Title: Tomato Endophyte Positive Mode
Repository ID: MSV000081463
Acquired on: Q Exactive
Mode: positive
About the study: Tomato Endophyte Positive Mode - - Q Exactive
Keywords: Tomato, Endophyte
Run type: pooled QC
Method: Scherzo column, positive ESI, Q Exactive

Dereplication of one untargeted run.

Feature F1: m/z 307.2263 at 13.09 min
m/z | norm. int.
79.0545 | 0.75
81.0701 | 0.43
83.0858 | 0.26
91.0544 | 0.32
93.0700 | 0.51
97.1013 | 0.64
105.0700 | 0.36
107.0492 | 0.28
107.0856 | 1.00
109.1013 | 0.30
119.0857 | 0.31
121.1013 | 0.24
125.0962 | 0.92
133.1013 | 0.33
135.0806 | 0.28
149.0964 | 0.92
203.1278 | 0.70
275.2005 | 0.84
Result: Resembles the [M+H]+ spectrum of FA 18:4;O (m/z 293.2111); the precursor differs by +CH2. So [M+H]+ of C19H30O3. Probably one more CH2 (methylated form or homolog); the site is not known. Treat the relationship as a lead only.
Peaks: 79.0545: C6H7+; 81.0701: C6H9+; 83.0858: C6H11+; 91.0544: C7H7+; 93.0700: C7H9+; 97.1013: C7H13+; 105.0700: C8H9+; 107.0492: C7H7O+; 107.0856: C8H11+; 109.1013: C8H13+; 119.0857: C9H11+; 121.1013: C9H13+; 125.0962: C8H13O+; 133.1013: C10H13+; 135.0806: C9H11O+; 149.0964: C10H13O+; 275.2005: C18H27O2+ (CH4O lost)

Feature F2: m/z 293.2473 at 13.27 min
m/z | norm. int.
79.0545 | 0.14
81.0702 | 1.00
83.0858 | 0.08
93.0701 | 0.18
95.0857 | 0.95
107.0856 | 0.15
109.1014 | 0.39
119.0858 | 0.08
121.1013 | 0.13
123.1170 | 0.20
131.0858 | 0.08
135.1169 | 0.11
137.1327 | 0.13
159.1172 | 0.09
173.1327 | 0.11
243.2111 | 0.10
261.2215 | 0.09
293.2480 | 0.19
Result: C19H33O2+; most likely C19H32O2 as [M+H]+. No structure assigned. Class: Fatty Acyls.
Peaks: 79.0545: C6H7+; 81.0702: C6H9+; 83.0858: C6H11+; 93.0701: C7H9+; 95.0857: C7H11+; 107.0856: C8H11+; 109.1014: C8H13+; 119.0858: C9H11+; 121.1013: C9H13+; 123.1170: C9H15+; 131.0858: C10H11+; 135.1169: C10H15+; 137.1327: C10H17+; 159.1172: C12H15+; 243.2111: C18H27+ (CH6O2 lost); 261.2215: C18H29O+ (CH4O lost); 293.2480: C19H33O2+ (precursor)

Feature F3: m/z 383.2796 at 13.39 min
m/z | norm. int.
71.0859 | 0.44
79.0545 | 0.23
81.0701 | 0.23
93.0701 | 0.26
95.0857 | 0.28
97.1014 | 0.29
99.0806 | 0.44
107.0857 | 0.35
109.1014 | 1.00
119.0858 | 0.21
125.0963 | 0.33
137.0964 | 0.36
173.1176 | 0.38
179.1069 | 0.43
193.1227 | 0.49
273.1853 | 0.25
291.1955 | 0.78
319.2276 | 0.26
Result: The ion is C22H39O5+. Class: Fatty Acyls.
Peaks: 71.0859: C5H11+; 79.0545: C6H7+; 81.0701: C6H9+; 93.0701: C7H9+; 95.0857: C7H11+; 97.1014: C7H13+; 99.0806: C6H11O+; 107.0857: C8H11+; 109.1014: C8H13+; 119.0858: C9H11+; 125.0963: C8H13O+; 137.0964: C9H13O+; 173.1176: C9H17O3+; 179.1069: C11H15O2+; 193.1227: C12H17O2+; 319.2276: C20H31O3+ (C2H8O2 lost)

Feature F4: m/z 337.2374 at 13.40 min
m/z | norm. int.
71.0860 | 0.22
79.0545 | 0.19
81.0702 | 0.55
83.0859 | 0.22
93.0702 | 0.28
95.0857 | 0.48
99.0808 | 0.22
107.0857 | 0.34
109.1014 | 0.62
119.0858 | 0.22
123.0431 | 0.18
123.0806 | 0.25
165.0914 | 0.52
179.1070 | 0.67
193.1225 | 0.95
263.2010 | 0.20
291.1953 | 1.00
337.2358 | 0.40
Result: The ion is C20H33O4+.
Peaks: 71.0860: C5H11+; 79.0545: C6H7+; 81.0702: C6H9+; 83.0859: C6H11+; 93.0702: C7H9+; 95.0857: C7H11+; 99.0808: C6H11O+; 107.0857: C8H11+; 109.1014: C8H13+; 119.0858: C9H11+; 123.0806: C8H11O+; 165.0914: C10H13O2+; 179.1070: C11H15O2+; 193.1225: C12H17O2+; 263.2010: C17H27O2+ (C3H6O2 lost); 291.1953: C18H27O3+ (C2H6O lost); 337.2358: C20H33O4+ (precursor)

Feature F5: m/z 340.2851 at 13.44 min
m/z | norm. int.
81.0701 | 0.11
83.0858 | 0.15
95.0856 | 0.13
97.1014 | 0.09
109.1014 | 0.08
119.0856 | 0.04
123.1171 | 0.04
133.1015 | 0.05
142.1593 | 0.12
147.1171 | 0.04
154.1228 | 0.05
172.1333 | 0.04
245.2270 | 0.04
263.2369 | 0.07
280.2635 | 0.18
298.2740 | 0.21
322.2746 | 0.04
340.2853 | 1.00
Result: The ion is C20H38NO3+.
Peaks: 81.0701: C6H9+; 83.0858: C6H11+; 95.0856: C7H11+; 97.1014: C7H13+; 109.1014: C8H13+; 119.0856: C9H11+; 123.1171: C9H15+; 133.1015: C10H13+; 142.1593: C9H20N+; 147.1171: C11H15+; 154.1228: C9H16NO+; 172.1333: C9H18NO2+; 245.2270: C18H29+ (C2H9NO3 lost); 263.2369: C18H31O+ (C2H7NO2 lost); 280.2635: C18H34NO+ (C2H4O2 lost); 298.2740: C18H36NO2+ (C2H2O lost); 322.2746: C20H36NO2+ (H2O lost); 340.2853: C20H38NO3+ (precursor)

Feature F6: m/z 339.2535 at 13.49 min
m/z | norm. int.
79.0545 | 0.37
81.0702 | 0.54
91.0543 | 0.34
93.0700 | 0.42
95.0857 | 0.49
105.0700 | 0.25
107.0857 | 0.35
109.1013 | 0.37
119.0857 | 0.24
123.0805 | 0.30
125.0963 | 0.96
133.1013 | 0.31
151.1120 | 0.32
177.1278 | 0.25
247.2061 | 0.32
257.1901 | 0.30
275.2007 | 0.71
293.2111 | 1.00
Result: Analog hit: FA 18:2;O3 | [M+H-H2O]+ | delta +28.0313 | +C2H4. Ion formula C20H35O4+. The scaffold is a hypothesis.
Peaks: 79.0545: C6H7+; 81.0702: C6H9+; 91.0543: C7H7+; 93.0700: C7H9+; 95.0857: C7H11+; 105.0700: C8H9+; 107.0857: C8H11+; 109.1013: C8H13+; 119.0857: C9H11+; 123.0805: C8H11O+; 125.0963: C8H13O+; 133.1013: C10H13+; 151.1120: C10H15O+; 177.1278: C12H17O+; 257.1901: C18H25O+ (C2H10O3 lost); 275.2007: C18H27O2+ (C2H8O2 lost); 293.2111: C18H29O3+ (C2H6O lost)

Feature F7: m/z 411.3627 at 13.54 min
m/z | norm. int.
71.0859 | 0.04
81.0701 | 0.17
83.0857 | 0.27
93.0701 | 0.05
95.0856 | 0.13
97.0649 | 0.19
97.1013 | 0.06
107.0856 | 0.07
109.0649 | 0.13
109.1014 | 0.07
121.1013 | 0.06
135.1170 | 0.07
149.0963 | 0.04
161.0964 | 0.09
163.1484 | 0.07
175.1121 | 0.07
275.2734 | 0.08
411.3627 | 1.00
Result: C29H47O+; most likely C29H46O as [M+H]+. No structure assigned. Class: Steroids and steroid derivatives.
Peaks: 71.0859: C5H11+; 81.0701: C6H9+; 83.0857: C6H11+; 93.0701: C7H9+; 95.0856: C7H11+; 97.0649: C6H9O+; 97.1013: C7H13+; 107.0856: C8H11+; 109.0649: C7H9O+; 109.1014: C8H13+; 121.1013: C9H13+; 135.1170: C10H15+; 149.0963: C10H13O+; 161.0964: C11H13O+; 163.1484: C12H19+; 175.1121: C12H15O+; 275.2734: C20H35+; 411.3627: C29H47O+ (precursor)
Possible structures for C29H46O [M+H]+ (probability): Stigmasta-4,22-dien-3-one, CCC(C=CC(C)C1CCC2C3CCC4=CC(=O)CCC4(C)C3CCC12C)C(C)C 0.49; not listed 0.51

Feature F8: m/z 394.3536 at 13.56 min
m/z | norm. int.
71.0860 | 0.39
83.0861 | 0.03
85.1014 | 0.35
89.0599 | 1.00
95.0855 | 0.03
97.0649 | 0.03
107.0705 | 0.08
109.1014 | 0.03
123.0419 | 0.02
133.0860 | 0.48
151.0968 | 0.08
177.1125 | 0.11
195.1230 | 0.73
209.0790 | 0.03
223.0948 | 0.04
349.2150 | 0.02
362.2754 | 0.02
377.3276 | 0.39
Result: C21H48NO5+; most likely C21H44O5 as [M+NH4]+. No structure assigned. Class: Organooxygen compounds.
Peaks: 71.0860: C5H11+; 85.1014: C6H13+; 107.0705: C4H11O3+; 151.0968: C6H15O4+; 195.1230: C8H19O5+; 377.3276: C21H45O5+ (NH3 lost)
Possible structures for C21H44O5 [M+NH4]+ (probability): 2-[2-[2-(2-tridecoxyethoxy)ethoxy]ethoxy]ethanol, CCCCCCCCCCCCCOCCOCCOCCOCCO 0.30; 2-[2-[2-[2-(11-methyldodecoxy)ethoxy]ethoxy]ethoxy]ethanol, CC(C)CCCCCCCCCCOCCOCCOCCOCCO 0.05; not listed 0.65

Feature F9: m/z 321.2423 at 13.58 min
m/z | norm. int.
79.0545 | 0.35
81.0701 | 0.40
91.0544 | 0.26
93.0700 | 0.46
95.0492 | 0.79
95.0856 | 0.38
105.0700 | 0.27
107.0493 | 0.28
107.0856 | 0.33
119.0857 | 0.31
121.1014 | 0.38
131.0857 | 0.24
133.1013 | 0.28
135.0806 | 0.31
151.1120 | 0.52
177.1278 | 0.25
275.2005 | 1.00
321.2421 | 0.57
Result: C20H33O3+; most likely C20H32O3 as [M+H]+. No structure assigned.
Peaks: 79.0545: C6H7+; 81.0701: C6H9+; 91.0544: C7H7+; 93.0700: C7H9+; 95.0492: C6H7O+; 95.0856: C7H11+; 105.0700: C8H9+; 107.0493: C7H7O+; 107.0856: C8H11+; 119.0857: C9H11+; 121.1014: C9H13+; 131.0857: C10H11+; 133.1013: C10H13+; 135.0806: C9H11O+; 151.1120: C10H15O+; 177.1278: C12H17O+; 275.2005: C18H27O2+ (C2H6O lost); 321.2421: C20H33O3+ (precursor)

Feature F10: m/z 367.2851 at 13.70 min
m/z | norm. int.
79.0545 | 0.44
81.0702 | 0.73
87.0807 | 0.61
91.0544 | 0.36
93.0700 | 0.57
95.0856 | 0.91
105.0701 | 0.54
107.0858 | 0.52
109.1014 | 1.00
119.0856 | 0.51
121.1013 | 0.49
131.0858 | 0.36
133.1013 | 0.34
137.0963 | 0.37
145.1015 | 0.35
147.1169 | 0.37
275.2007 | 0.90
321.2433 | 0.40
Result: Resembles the [M+H-H2O]+ spectrum of FA 18:2;O3 (m/z 311.2217); the precursor differs by +C4H8. That gives C22H39O4+. The formula is firmer than the structure.
Peaks: 79.0545: C6H7+; 81.0702: C6H9+; 91.0544: C7H7+; 93.0700: C7H9+; 95.0856: C7H11+; 105.0701: C8H9+; 107.0858: C8H11+; 109.1014: C8H13+; 119.0856: C9H11+; 121.1013: C9H13+; 131.0858: C10H11+; 133.1013: C10H13+; 137.0963: C9H13O+; 145.1015: C11H13+; 147.1169: C11H15+

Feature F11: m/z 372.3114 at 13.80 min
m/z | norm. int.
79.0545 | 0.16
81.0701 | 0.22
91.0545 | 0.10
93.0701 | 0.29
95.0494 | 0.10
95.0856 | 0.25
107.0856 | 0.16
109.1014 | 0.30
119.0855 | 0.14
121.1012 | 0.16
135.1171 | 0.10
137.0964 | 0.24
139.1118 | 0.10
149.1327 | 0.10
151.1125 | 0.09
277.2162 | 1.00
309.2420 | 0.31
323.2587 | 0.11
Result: Ion formula probably C21H42NO4+.
Peaks: 79.0545: C6H7+; 81.0701: C6H9+; 91.0545: C7H7+; 93.0701: C7H9+; 95.0494: C6H7O+; 95.0856: C7H11+; 107.0856: C8H11+; 109.1014: C8H13+; 119.0855: C9H11+; 121.1012: C9H13+; 135.1171: C10H15+; 137.0964: C9H13O+; 139.1118: C9H15O+; 149.1327: C11H17+; 151.1125: C10H15O+; 277.2162: C18H29O2+ (C3H13NO2 lost); 309.2420: C19H33O3+ (C2H9NO lost); 323.2587: C20H35O3+ (CH7NO lost)

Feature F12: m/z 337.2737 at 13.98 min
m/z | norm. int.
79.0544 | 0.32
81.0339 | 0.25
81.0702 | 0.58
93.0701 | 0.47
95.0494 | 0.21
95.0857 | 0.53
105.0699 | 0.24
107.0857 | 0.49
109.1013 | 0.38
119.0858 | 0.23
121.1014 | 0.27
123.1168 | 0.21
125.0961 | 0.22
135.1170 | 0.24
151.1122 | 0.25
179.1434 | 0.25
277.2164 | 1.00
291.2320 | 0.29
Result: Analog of Chaulmoogric Acid (O=C(O)CCCCCCCCCCCCC1C=CCC1); mass difference +56.0262, +C3H4O. So [M+H]+ of C21H36O3. The link is tentative.
Peaks: 79.0544: C6H7+; 81.0702: C6H9+; 93.0701: C7H9+; 95.0494: C6H7O+; 95.0857: C7H11+; 105.0699: C8H9+; 107.0857: C8H11+; 109.1013: C8H13+; 119.0858: C9H11+; 121.1014: C9H13+; 123.1168: C9H15+; 125.0961: C8H13O+; 135.1170: C10H15+; 151.1122: C10H15O+; 179.1434: C12H19O+; 277.2164: C18H29O2+ (C3H8O lost)

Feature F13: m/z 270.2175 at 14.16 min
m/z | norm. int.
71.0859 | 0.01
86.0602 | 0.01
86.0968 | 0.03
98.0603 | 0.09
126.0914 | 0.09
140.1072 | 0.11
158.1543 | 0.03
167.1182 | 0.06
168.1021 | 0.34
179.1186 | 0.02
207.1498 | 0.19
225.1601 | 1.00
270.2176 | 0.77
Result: C14H28N3O2+; most likely C14H27N3O2 as [M+H]+. No structure assigned.
Peaks: 98.0603: C5H8NO+; 126.0914: C7H12NO+; 140.1072: C8H14NO+; 167.1182: C9H15N2O+; 168.1021: C9H14NO2+; 207.1498: C12H19N2O+ (C2H9NO lost); 225.1601: C12H21N2O2+ (C2H7N lost); 270.2176: C14H28N3O2+ (precursor)

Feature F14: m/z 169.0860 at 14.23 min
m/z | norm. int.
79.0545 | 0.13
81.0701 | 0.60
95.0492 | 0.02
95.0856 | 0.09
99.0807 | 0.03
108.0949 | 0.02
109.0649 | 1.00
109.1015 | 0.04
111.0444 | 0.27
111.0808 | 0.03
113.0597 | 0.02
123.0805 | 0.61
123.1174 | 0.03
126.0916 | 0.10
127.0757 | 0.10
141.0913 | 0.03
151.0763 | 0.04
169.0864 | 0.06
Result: C9H13O3+; most likely C9H12O3 as [M+H]+. No structure assigned.
Peaks: 79.0545: C6H7+ (C3H6O3 lost); 81.0701: C6H9+ (C3H4O3 lost); 95.0856: C7H11+ (C2H2O3 lost); 109.0649: C7H9O+ (C2H4O2 lost); 111.0444: C6H7O2+ (C3H6O lost); 123.0805: C8H11O+ (CH2O2 lost); 127.0757: C7H11O2+ (C2H2O lost); 169.0864: C9H13O3+ (precursor)
Possible structures for C9H12O3 [M+H]+ (probability): 3-methyl-2-(3-oxobutyl)-2H-furan-5-one, CC(=O)CCC1OC(=O)C=C1C 0.27; 3,5-dimethyl-5-(2-oxopropyl)furan-2-one, CC(=O)CC1(C)C=C(C)C(=O)O1 0.14; CC(=O)CCC1=C(C)COC1=O (in silico) 0.05; not listed 0.54

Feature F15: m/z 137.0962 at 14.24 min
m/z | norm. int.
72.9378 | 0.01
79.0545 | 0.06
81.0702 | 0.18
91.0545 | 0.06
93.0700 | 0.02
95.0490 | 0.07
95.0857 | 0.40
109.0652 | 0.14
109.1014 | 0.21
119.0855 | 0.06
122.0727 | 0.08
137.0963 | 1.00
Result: The ion is C9H13O+.
Peaks: 79.0545: C6H7+ (C3H6O lost); 81.0702: C6H9+ (C3H4O lost); 91.0545: C7H7+ (C2H6O lost); 93.0700: C7H9+ (C2H4O lost); 95.0490: C6H7O+ (C3H6 lost); 95.0857: C7H11+ (C2H2O lost); 109.0652: C7H9O+ (C2H4 lost); 109.1014: C8H13+ (CO lost); 119.0855: C9H11+ (H2O lost); 122.0727: C8H10O+•; 137.0963: C9H13O+ (precursor)

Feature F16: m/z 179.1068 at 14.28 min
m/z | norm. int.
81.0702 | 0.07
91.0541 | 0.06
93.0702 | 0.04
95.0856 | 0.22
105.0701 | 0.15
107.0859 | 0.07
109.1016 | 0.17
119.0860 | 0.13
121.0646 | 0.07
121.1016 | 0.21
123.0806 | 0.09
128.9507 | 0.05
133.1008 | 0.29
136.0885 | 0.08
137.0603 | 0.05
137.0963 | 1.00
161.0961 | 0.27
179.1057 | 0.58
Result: C11H15O2+; most likely C11H14O2 as [M+H]+. No structure assigned. Class: Organooxygen compounds.
Peaks: 81.0702: C6H9+ (C5H6O2 lost); 91.0541: C7H7+ (C4H8O2 lost); 93.0702: C7H9+ (C4H6O2 lost); 95.0856: C7H11+ (C4H4O2 lost); 105.0701: C8H9+ (C3H6O2 lost); 107.0859: C8H11+ (C3H4O2 lost); 109.1016: C8H13+ (C3H2O2 lost); 119.0860: C9H11+ (C2H4O2 lost); 121.0646: C8H9O+ (C3H6O lost); 121.1016: C9H13+ (C2H2O2 lost); 123.0806: C8H11O+ (C3H4O lost); 133.1008: C10H13+ (CH2O2 lost); 137.0603: C8H9O2+ (C3H6 lost); 137.0963: C9H13O+ (C2H2O lost); 161.0961: C11H13O+ (H2O lost); 179.1057: C11H15O2+ (precursor)
Possible structures for C11H14O2 [M+H]+ (probability): 3-acetyl-2,4,4-trimethylcyclohexa-2,5-dien-1-one, CC(=O)C1=C(C)C(=O)C=CC1(C)C 0.16; 2,6-dimethyl-6-(2-oxopropyl)cyclohexa-2,4-dien-1-one, CC(=O)CC1(C)C=CC=C(C)C1=O 0.10; 5-acetyl-4,6,6-trimethylcyclohexa-2,4-dien-1-one, CC(=O)C1=C(C)C=CC(=O)C1(C)C 0.07; not listed 0.67

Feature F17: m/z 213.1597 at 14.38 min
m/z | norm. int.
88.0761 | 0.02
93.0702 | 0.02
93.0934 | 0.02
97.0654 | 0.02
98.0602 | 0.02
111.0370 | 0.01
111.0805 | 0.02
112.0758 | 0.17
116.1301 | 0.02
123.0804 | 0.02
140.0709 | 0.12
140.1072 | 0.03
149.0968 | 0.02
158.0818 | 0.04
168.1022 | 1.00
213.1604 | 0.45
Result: C11H21N2O2+; most likely C11H20N2O2 as [M+H]+. No structure assigned.
Peaks: 112.0758: C6H10NO+; 140.0709: C7H10NO2+ (C4H11N lost); 168.1022: C9H14NO2+ (C2H7N lost); 213.1604: C11H21N2O2+ (precursor)

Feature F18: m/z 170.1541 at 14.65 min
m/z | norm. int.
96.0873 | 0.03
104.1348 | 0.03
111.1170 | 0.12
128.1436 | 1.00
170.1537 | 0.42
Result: C10H20NO+; most likely C10H19NO as [M+H]+. No structure assigned.
Peaks: 111.1170: C8H15+ (C2H5NO lost); 128.1436: C8H18N+ (C2H2O lost); 170.1537: C10H20NO+ (precursor)

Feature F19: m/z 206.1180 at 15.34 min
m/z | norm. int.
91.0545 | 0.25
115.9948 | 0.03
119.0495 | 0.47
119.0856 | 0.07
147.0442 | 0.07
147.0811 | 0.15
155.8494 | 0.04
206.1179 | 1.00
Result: The ion is C12H16NO2+.
Peaks: 91.0545: C7H7+; 119.0495: C8H7O+ (C4H9NO lost); 119.0856: C9H11+ (C3H5NO2 lost); 147.0442: C9H7O2+ (C3H9N lost); 147.0811: C10H11O+ (C2H5NO lost); 206.1179: C12H16NO2+ (precursor)

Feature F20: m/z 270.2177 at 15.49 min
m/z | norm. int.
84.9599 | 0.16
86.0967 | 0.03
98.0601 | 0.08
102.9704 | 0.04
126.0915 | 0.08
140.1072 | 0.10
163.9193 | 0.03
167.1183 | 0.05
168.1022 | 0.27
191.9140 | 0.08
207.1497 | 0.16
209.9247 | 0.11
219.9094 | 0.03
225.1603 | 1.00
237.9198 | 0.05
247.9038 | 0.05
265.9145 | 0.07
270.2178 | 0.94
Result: C14H28N3O2+; most likely C14H27N3O2 as [M+H]+. No structure assigned.
Peaks: 98.0601: C5H8NO+; 126.0915: C7H12NO+; 140.1072: C8H14NO+; 167.1183: C9H15N2O+; 168.1022: C9H14NO2+; 207.1497: C12H19N2O+ (C2H9NO lost); 225.1603: C12H21N2O2+ (C2H7N lost); 270.2178: C14H28N3O2+ (precursor)
